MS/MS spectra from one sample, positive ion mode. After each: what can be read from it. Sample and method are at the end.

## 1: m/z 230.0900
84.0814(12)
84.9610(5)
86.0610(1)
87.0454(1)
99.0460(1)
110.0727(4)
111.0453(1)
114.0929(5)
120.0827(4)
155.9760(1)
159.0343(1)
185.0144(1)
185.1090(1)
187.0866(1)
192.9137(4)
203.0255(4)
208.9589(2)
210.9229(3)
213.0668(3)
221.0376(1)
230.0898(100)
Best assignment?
Composition C10H13N3NaO2+; not identified further. Another ion of the same compound would help confirm this. Estimated probability 0.94. Observed at 85 s.
Peaks: 84.0814 C5H10N+; 86.0610 C4H8NO+; 87.0454 C4H7O2+; 99.0460 C5H7O2+; 110.0727 C5H8N3+; 111.0453 C6H7O2+; 114.0929 C6H12NO+; 120.0827 C8H10N+; 187.0866 C9H12N2NaO+; 213.0668 C10H10N2NaO2+; 230.0898 C10H13N3NaO2+ precursor

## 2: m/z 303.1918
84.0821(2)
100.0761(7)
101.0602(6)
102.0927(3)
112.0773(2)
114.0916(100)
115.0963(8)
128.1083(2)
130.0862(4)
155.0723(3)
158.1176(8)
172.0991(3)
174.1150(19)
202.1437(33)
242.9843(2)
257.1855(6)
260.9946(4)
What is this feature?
C14H27N2O5+; most likely C14H26N2O5 as [M+H]+. No structure assigned. Estimated probability 0.94. Observed at 54 s.
Peaks: 100.0761 C5H10NO+; 101.0602 C5H9O2+; 114.0916 C6H12NO+; 158.1176 C8H16NO2+; 202.1437 C10H20NO3+; 257.1855 C13H25N2O3+

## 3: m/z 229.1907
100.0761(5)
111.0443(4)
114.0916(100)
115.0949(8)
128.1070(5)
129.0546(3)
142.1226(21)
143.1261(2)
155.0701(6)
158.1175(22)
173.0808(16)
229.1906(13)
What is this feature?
C12H25N2O2+; most likely C12H24N2O2 as [M+H]+. No structure assigned. Estimated probability 0.91. Observed at 26 s.
Peaks: 100.0761 C5H10NO+; 114.0916 C6H12NO+; 128.1070 C7H14NO+; 142.1226 C8H16NO+; 158.1175 C8H16NO2+; 229.1906 C12H25N2O2+ precursor

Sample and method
Species: Homo sapiens
Acquired on: Q Exactive
Preparation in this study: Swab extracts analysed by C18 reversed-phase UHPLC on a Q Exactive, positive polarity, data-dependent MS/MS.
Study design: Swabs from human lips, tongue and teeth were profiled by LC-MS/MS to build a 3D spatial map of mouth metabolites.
Material: mouth swab
Method: C18 RP-UHPLC, Q Exactive, positive mode
Project: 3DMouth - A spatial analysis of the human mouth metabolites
